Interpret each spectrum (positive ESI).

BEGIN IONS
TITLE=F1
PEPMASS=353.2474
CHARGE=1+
143.0852 12 C11H11+
145.1011 11 C11H13+
202.0777 10
235.1481 29 C18H19+
236.1516 12
245.1536 15 C16H21O2+
253.1588 27 C18H21O+
254.1622 15
271.1693 50 C18H23O2+
272.1728 31
297.1853 22 C20H25O2+
298.1883 9
308.9004 10
317.2263 18 C24H29+
318.2296 17
335.2375 34 C24H31O+
336.2407 28
353.2479 100 C24H33O2+ (precursor)
END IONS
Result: The ion is C24H33O2+. Likely class: Steroids and steroid derivatives. Possibly formed in the source. Confidence 0.97. It comes off at 16.7 min. Collision energy 25.

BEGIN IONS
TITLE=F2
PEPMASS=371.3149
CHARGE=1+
71.0855 12 C5H11+
83.0491 3 C5H7O+
101.0596 38 C5H9O2+
102.0630 4
111.0440 59 C6H7O2+
112.0474 9
129.0544 100 C6H9O3+
130.0579 13
147.0650 71 C6H11O4+
148.0684 11
259.1904 3 C14H27O4+
355.2632 3
END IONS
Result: Putatively Di(2-ethylhexyl) adipate (C22H42O4, [M+H]+): CCCCC(CC)COC(=O)CCCCC(=O)OCC(CC)CCCC. It comes off at 17.5 min. Collision energy 25.

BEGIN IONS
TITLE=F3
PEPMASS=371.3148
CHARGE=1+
71.0855 13 C5H11+
83.0491 4 C5H7O+
101.0596 40 C5H9O2+
102.0630 4
111.0439 58 C6H7O2+
112.0474 8
129.0544 100 C6H9O3+
130.0579 14
147.0649 81 C6H11O4+
148.0684 13
259.1905 4 C14H27O4+
END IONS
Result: Level 3: C22H42O4 | [M+H]+ | Di(2-ethylhexyl) adipate or isomer | CCCCC(CC)COC(=O)CCCCC(=O)OCC(CC)CCCC. It comes off at 17.3 min. Collision energy 25.

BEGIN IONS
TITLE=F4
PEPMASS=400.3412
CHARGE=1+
85.0285 100 C4H5O2+
86.0319 30
144.1020 4
150.9395 3
185.0806 4
202.0777 6
341.2685 4
342.2716 15
343.2743 5
END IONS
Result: acylcarnitine; CAR 16:0; C23H45NO4; [M+H]+. It comes off at 18.0 min. Collision energy 25.

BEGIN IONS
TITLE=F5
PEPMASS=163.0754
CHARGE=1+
57.0700 27
73.0285 35 C3H5O2+
89.0598 18
95.0490 11 C6H7O+
95.0855 10
105.0334 100 C7H5O+
116.0707 28
127.0184 10
152.9582 11
163.0755 36 C10H11O2+ (precursor)
END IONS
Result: The ion is C10H11O2+. Confidence 1.00. It comes off at 16.9 min. Collision energy 25.

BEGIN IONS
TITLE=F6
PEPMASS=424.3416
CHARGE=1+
69.0700 4 C5H9+
83.0856 4 C6H11+
85.0285 61 C4H5O2+
86.0319 5
95.0858 3 C7H11+
97.1012 4 C7H13+
101.0597 4 C5H9O2+
144.1018 4 C7H14NO2+
149.0449 3
167.0554 5
202.0777 2
355.2630 30
373.2737 15
424.3418 100 C25H46NO4+ (precursor)
END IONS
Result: Lipid: CAR 18:2 (C25H45NO4, [M+H]+). The chain is known only by its carbons and double bonds. It comes off at 17.5 min. Collision energy 25.

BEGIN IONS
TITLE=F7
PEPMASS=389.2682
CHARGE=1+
111.0442 4 C6H7O2+
129.0547 10 C6H9O3+
147.0652 10 C6H11O4+
209.1322 5 C16H17+
227.1429 9 C16H19O+
235.1480 6
243.1379 5 C16H19O2+
245.1535 14 C16H21O2+
253.1587 9
271.1692 15 C18H23O2+
317.2263 15 C24H29+
335.2368 54 C24H31O+
336.2402 11
353.2474 100 C24H33O2+
354.2508 19
371.2580 45 C24H35O3+
372.2612 10
389.2686 30 C24H37O4+ (precursor)
END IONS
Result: The ion is C24H37O4+. Likely class: Steroids and steroid derivatives. Confidence 1.00. It comes off at 16.7 min. Collision energy 25.

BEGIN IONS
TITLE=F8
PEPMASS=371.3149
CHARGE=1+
71.0856 12 C5H11+
101.0597 34 C5H9O2+
111.0440 57 C6H7O2+
129.0545 100 C6H9O3+
130.0580 4
147.0650 75 C6H11O4+
148.0685 3
241.1797 3 C14H25O3+
259.1903 5 C14H27O4+
END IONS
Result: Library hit: Di(2-ethylhexyl) adipate; C22H42O4; [M+H]+; CCCCC(CC)COC(=O)CCCCC(=O)OCC(CC)CCCC. It comes off at 17.8 min. Collision energy 25.

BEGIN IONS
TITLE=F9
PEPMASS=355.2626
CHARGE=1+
95.0857 4 C7H11+
105.0699 5 C8H9+
107.0856 7 C8H11+
119.0855 7 C9H11+
133.1012 5 C10H13+
145.1011 8 C11H13+
147.1167 7 C11H15+
159.1169 9 C12H15+
161.1325 5 C12H17+
199.1481 5 C15H19+
213.1637 10 C16H21+
227.1794 4 C17H23+
245.1536 8 C16H21O2+
247.1691 5 C16H23O2+
259.1691 5 C17H23O2+
261.1848 4 C17H25O2+
337.2525 4 C24H33O+
355.2630 100 C24H35O2+ (precursor)
END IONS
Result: The ion is C24H35O2+. Confidence 1.00. It comes off at 17.6 min. Collision energy 25.

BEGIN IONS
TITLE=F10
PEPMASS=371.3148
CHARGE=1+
71.0855 12 C5H11+
101.0596 35 C5H9O2+
111.0439 59 C6H7O2+
129.0545 100 C6H9O3+
130.0580 4
147.0650 77 C6H11O4+
148.0684 3
241.1798 3 C14H25O3+
259.1904 5 C14H27O4+
END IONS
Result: Level 2: Di(2-ethylhexyl) adipate | C22H42O4 | [M+H]+ | CCCCC(CC)COC(=O)CCCCC(=O)OCC(CC)CCCC. It comes off at 17.1 min. Collision energy 25.

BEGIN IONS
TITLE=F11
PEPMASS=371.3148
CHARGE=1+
71.0855 13 C5H11+
72.0889 6
83.0492 4 C5H7O+
85.0284 14
101.0596 43 C5H9O2+
102.0630 14
111.0440 57 C6H7O2+
112.0474 19
129.0545 100 C6H9O3+
130.0579 39
147.0650 82 C6H11O4+
148.0684 32
149.0699 5
260.1935 4
354.2509 4
END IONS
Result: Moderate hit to Di(2-ethylhexyl) adipate, CCCCC(CC)COC(=O)CCCCC(=O)OCC(CC)CCCC; C22H42O4 as [M+H]+. The formula is firmer than the structure. It comes off at 16.7 min. Collision energy 25.

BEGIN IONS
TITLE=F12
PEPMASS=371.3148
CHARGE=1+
71.0855 12 C5H11+
101.0596 35 C5H9O2+
111.0439 58 C6H7O2+
129.0544 100 C6H9O3+
130.0580 4
147.0649 78 C6H11O4+
148.0684 3
241.1797 4 C14H25O3+
259.1903 5 C14H27O4+
END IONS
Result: Neutral formula C22H42O4 ([M+H]+); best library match Di(2-ethylhexyl) adipate, SMILES C(=O)(CCCCC(=O)OCC(CC)CCCC)OCC(CC)CCCC. Belongs to Lipids and lipid-like molecules > Fatty Acyls. It comes off at 17.0 min. Collision energy 25.

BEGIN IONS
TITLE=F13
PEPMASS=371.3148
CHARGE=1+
71.0855 12 C5H11+
101.0596 34 C5H9O2+
111.0440 57 C6H7O2+
129.0545 100 C6H9O3+
130.0580 4
147.0650 78 C6H11O4+
148.0685 3
241.1798 3 C14H25O3+
259.1904 5 C14H27O4+
END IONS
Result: [M+H]+, C22H42O4, CCCCC(CC)COC(=O)CCCCC(=O)OCC(CC)CCCC, Di(2-ethylhexyl) adipate [level 2]. It comes off at 18.1 min. Collision energy 25.

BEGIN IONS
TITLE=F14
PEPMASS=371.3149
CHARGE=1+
71.0855 12 C5H11+
101.0596 33 C5H9O2+
111.0439 57 C6H7O2+
129.0545 100 C6H9O3+
130.0580 4
147.0649 75 C6H11O4+
241.1798 3 C14H25O3+
259.1904 5 C14H27O4+
END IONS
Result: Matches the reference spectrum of Di(2-ethylhexyl) adipate. Formula C22H42O4, ion [M+H]+, structure CCCCC(CC)COC(=O)CCCCC(=O)OCC(CC)CCCC. It comes off at 17.5 min. Collision energy 25.

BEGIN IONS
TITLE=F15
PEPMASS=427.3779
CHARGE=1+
71.0855 46 C5H11+
85.1012 57 C6H13+
101.0596 37 C5H9O2+
102.8687 6
111.0441 59 C6H7O2+
129.0546 100 C6H9O3+
141.1638 6 C10H21+
147.0650 54 C6H11O4+
149.0446 15
150.9308 9
150.9373 8
166.2027 6
167.0555 27
202.0777 16
269.2114 65 C16H29O3+
287.2216 13 C16H31O4+
319.2289 6
427.3774 11 C26H51O4+ (precursor)
END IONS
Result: Likely formula C26H50O4 ([M+H]+, ion C26H51O4+). Likely class: Fatty Acyls. Confidence 0.99. It comes off at 17.0 min. Collision energy 25.
Structure candidates for C26H50O4 [M+H]+, most likely first: bis(8-methylnonyl) hexanedioate, CC(C)CCCCCCCOC(=O)CCCCC(=O)OCCCCCCCC(C)C: 0.21 | didecyl hexanedioate, CCCCCCCCCCOC(=O)CCCCC(=O)OCCCCCCCCCC: 0.05 | CC(C)CCCC(C)CCOC(=O)CCCCC(=O)OCCC(C)CCCC(C)C (in silico): 0.04 | bis(5-methyl-2-propan-2-ylhexyl) hexanedioate, CC(C)CCC(COC(=O)CCCCC(=O)OCC(CCC(C)C)C(C)C)C(C)C: 0.04 | bis(2-ethyloctyl) hexanedioate, CCCCCCC(CC)COC(=O)CCCCC(=O)OCC(CC)CCCCCC: 0.04 | other: 0.62

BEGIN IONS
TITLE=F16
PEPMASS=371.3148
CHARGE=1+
71.0857 14 C5H11+
83.0493 4 C5H7O+
101.0597 40 C5H9O2+
102.0631 4
111.0441 62 C6H7O2+
112.0475 8
129.0546 100 C6H9O3+
130.0580 14
147.0651 68 C6H11O4+
148.0685 11
259.1902 4 C14H27O4+
355.2628 23
END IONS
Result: Formula C22H42O4, ion [M+H]+. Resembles Di(2-ethylhexyl) adipate (C(OC(=O)CCCCC(=O)OCC(CC)CCCC)C(CC)CCCC) but not peak for peak; possibly an isomer. It comes off at 17.1 min. Collision energy 25.

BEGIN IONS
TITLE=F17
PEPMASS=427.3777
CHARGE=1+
71.0856 42 C5H11+
85.1012 63 C6H13+
99.1167 8 C7H15+
101.0596 51 C5H9O2+
111.0440 66 C6H7O2+
129.0546 100 C6H9O3+
141.1636 6 C10H21+
147.0651 61 C6H11O4+
149.0448 24
165.8913 8
167.0553 31
168.0543 8
169.0342 7
177.8632 6
202.0777 16
269.2115 60 C16H29O3+
287.2218 24 C16H31O4+
427.3767 8 C26H51O4+ (precursor)
END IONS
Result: Likely formula C26H50O4 ([M+H]+, ion C26H51O4+). Likely class: Fatty Acyls. Confidence 0.99. It comes off at 16.8 min. Collision energy 25.
Structure candidates for C26H50O4 [M+H]+, most likely first: bis(8-methylnonyl) hexanedioate, CC(C)CCCCCCCOC(=O)CCCCC(=O)OCCCCCCCC(C)C: 0.21 | didecyl hexanedioate, CCCCCCCCCCOC(=O)CCCCC(=O)OCCCCCCCCCC: 0.05 | CC(C)CCCC(C)CCOC(=O)CCCCC(=O)OCCC(C)CCCC(C)C (in silico): 0.04 | bis(5-methyl-2-propan-2-ylhexyl) hexanedioate, CC(C)CCC(COC(=O)CCCCC(=O)OCC(CCC(C)C)C(C)C)C(C)C: 0.04 | bis(2-ethyloctyl) hexanedioate, CCCCCCC(CC)COC(=O)CCCCC(=O)OCC(CC)CCCCCC: 0.04 | other: 0.62

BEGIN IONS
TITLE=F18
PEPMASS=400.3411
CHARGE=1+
85.0285 89 C4H5O2+
86.0319 7
144.1018 4 C7H14NO2+
341.2684 9 C20H37O4+
342.2719 6
400.3418 100 C23H46NO4+ (precursor)
END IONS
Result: Fragments are those of a acylcarnitine. Mass fits CAR 16:0, C23H45NO4, as [M+H]+. It comes off at 17.9 min. Collision energy 25.

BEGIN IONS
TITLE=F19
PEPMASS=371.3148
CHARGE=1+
71.0857 15 C5H11+
72.0891 5
83.0493 3
85.0286 47 C4H5O2+
86.0319 4
101.0598 37 C5H9O2+
102.0632 14
111.0442 56 C6H7O2+
112.0475 23
129.0547 100 C6H9O3+
130.0580 40
147.0652 83 C6H11O4+
148.0685 35
149.0699 6
260.1940 3
313.2375 5 C18H33O4+
355.2629 6
END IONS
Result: Likely formula C22H42O4 ([M+H]+, ion C22H43O4+). Confidence 0.94. It comes off at 16.8 min. Collision energy 25.
Structure candidates for C22H42O4 [M+H]+, most likely first: Di(2-ethylhexyl) adipate, CCCCC(CC)COC(=O)CCCCC(=O)OCC(CC)CCCC: 0.30 | bis(2,2,4-trimethylpentyl) hexanedioate, CC(C)CC(C)(C)COC(=O)CCCCC(=O)OCC(C)(C)CC(C)C: 0.05 | Dioctyl adipate, CCCCCCCCOC(=O)CCCCC(=O)OCCCCCCCC: 0.04 | other: 0.61

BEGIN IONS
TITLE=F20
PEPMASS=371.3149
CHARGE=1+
71.0856 12 C5H11+
83.0493 3 C5H7O+
101.0597 38 C5H9O2+
102.0631 4
111.0440 58 C6H7O2+
112.0474 8
129.0545 100 C6H9O3+
130.0580 14
147.0650 71 C6H11O4+
148.0685 10
259.1905 4 C14H27O4+
355.2631 12
END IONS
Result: Level 3: C22H42O4 | [M+H]+ | Di(2-ethylhexyl) adipate or isomer | CCCCC(CC)COC(=O)CCCCC(=O)OCC(CC)CCCC. (Lipids and lipid-like molecules / Fatty Acyls). It comes off at 17.8 min. Collision energy 25.

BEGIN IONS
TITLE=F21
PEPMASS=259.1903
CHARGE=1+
55.0544 9 C4H7+
57.0700 20 C4H9+
71.0856 25 C5H11+
101.0596 91 C5H9O2+
111.0441 100 C6H7O2+
129.0544 97 C6H9O3+
147.0651 66 C6H11O4+
194.9409 14
202.0777 26
212.9515 32
217.9566 19
219.1642 11
238.9167 10
END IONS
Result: Likely formula C14H26O4 ([M+H]+, ion C14H27O4+). Confidence 0.98. It comes off at 17.0 min. Collision energy 25.
Structure candidates for C14H26O4 [M+H]+, most likely first: Mono(2-ethylhexyl) adipate, CCCCC(CC)COC(=O)CCCCC(=O)O: 0.12 | Diisobutyl adipate, CC(C)COC(=O)CCCCC(=O)OCC(C)C: 0.06 | dibutyladipate, CCCCOC(=O)CCCCC(=O)OCCCC: 0.04 | other: 0.78

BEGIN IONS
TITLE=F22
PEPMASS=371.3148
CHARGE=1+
71.0855 12 C5H11+
83.0492 4 C5H7O+
101.0596 39 C5H9O2+
102.0630 4
111.0440 61 C6H7O2+
112.0474 8
129.0544 100 C6H9O3+
130.0579 15
147.0650 73 C6H11O4+
148.0684 11
259.1905 4 C14H27O4+
END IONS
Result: Tentative: Di(2-ethylhexyl) adipate (C22H42O4, [M+H]+), CCCCC(CC)COC(=O)CCCCC(=O)OCC(CC)CCCC, or a close isomer. It comes off at 16.6 min. Collision energy 25.

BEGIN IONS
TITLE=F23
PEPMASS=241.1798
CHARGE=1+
57.0699 20 C4H9+
71.0856 32 C5H11+
101.0596 100 C5H9O2+
111.0441 48 C6H7O2+
129.0549 26 C6H9O3+
135.9869 20
163.1609 22
202.0777 57
END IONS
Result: The ion is C14H25O3+. Confidence 0.99. It comes off at 17.1 min. Collision energy 25.

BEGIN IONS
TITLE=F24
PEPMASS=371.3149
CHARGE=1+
71.0855 12 C5H11+
83.0492 3 C5H7O+
101.0596 37 C5H9O2+
102.0630 4
111.0440 59 C6H7O2+
112.0474 8
129.0544 100 C6H9O3+
130.0579 14
147.0650 73 C6H11O4+
148.0684 11
241.1797 3 C14H25O3+
259.1905 4 C14H27O4+
END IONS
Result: [M+H]+, C22H42O4, CCCCC(CC)COC(=O)CCCCC(=O)OCC(CC)CCCC, Di(2-ethylhexyl) adipate [level 2]. Class: Fatty Acyls. It comes off at 17.9 min. Collision energy 25.

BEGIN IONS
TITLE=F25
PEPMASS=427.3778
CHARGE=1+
71.0855 40 C5H11+
85.1012 46 C6H13+
101.0596 33 C5H9O2+
111.0440 59 C6H7O2+
129.0546 100 C6H9O3+
141.1639 9 C10H21+
147.0650 50 C6H11O4+
149.0447 11
150.9362 6
167.0554 24
169.0366 6
202.0777 13
269.2113 71 C16H29O3+
270.0706 6
270.2132 7
287.2213 15 C16H31O4+
403.3422 7
417.7814 5
END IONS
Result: Likely formula C26H50O4 ([M+H]+, ion C26H51O4+). Likely class: Fatty Acyls. Confidence 0.99. It comes off at 17.1 min. Collision energy 25.
Structure candidates for C26H50O4 [M+H]+, most likely first: bis(8-methylnonyl) hexanedioate, CC(C)CCCCCCCOC(=O)CCCCC(=O)OCCCCCCCC(C)C: 0.21 | didecyl hexanedioate, CCCCCCCCCCOC(=O)CCCCC(=O)OCCCCCCCCCC: 0.05 | CC(C)CCCC(C)CCOC(=O)CCCCC(=O)OCCC(C)CCCC(C)C (in silico): 0.04 | bis(5-methyl-2-propan-2-ylhexyl) hexanedioate, CC(C)CCC(COC(=O)CCCCC(=O)OCC(CCC(C)C)C(C)C)C(C)C: 0.04 | bis(2-ethyloctyl) hexanedioate, CCCCCCC(CC)COC(=O)CCCCC(=O)OCC(CC)CCCCCC: 0.04 | other: 0.62

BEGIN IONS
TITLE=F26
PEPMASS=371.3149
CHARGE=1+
71.0855 12 C5H11+
101.0596 35 C5H9O2+
111.0439 60 C6H7O2+
129.0544 100 C6H9O3+
130.0580 4
147.0649 76 C6H11O4+
148.0684 3
241.1797 3 C14H25O3+
259.1905 5 C14H27O4+
END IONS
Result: Di(2-ethylhexyl) adipate, C22H42O4, [M+H]+, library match (level 2). SMILES CCCCC(CC)COC(=O)CCCCC(=O)OCC(CC)CCCC. It comes off at 17.9 min. Collision energy 25.

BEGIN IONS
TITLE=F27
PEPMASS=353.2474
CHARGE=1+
143.0855 7 C11H11+
185.1323 4 C14H17+
209.1324 6 C16H17+
225.1637 8 C17H21+
227.1431 6 C16H19O+
235.1481 22 C18H19+
236.1515 3
245.1536 14 C16H21O2+
253.1588 25 C18H21O+
271.1693 45 C18H23O2+
272.1725 7
285.1848 9 C19H25O2+
297.1847 16 C20H25O2+
311.2006 6 C21H27O2+
317.2262 17 C24H29+
335.2367 32 C24H31O+
336.2399 6
353.2473 100 C24H33O2+ (precursor)
END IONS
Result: The ion is C24H33O2+. Likely class: Steroids and steroid derivatives. Possibly formed in the source. Confidence 0.99. It comes off at 16.7 min. Collision energy 25.

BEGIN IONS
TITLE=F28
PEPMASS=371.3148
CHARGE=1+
71.0856 12 C5H11+
101.0597 35 C5H9O2+
111.0440 61 C6H7O2+
129.0545 100 C6H9O3+
130.0580 4
147.0650 74 C6H11O4+
148.0684 3
241.1797 3 C14H25O3+
259.1903 5 C14H27O4+
END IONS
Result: Putatively Di(2-ethylhexyl) adipate (C22H42O4, [M+H]+): CCCCC(CC)COC(=O)CCCCC(=O)OCC(CC)CCCC. It comes off at 16.6 min. Collision energy 25.

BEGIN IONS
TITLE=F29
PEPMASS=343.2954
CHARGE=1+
240.2322 100 C15H30NO+
241.2355 40
343.2964 3 C19H39N2O3+ (precursor)
END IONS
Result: The ion is C19H39N2O3+. Likely class: Carboxylic acids and derivatives. Confidence 1.00. It comes off at 17.1 min. Collision energy 25.

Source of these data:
Species: Homo sapiens
Mass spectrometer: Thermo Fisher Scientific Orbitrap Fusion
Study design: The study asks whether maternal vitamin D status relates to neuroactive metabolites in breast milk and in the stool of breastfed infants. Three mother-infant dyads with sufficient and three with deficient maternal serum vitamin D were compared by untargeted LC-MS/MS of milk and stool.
Extract: methanol
Material: infant stool
Clinical group: maternal vitamin D deficient (25-D <20 ng/mL)
Sample metadata: sample source: Infant Stool MS Ionization; vitamin d status: Low
Data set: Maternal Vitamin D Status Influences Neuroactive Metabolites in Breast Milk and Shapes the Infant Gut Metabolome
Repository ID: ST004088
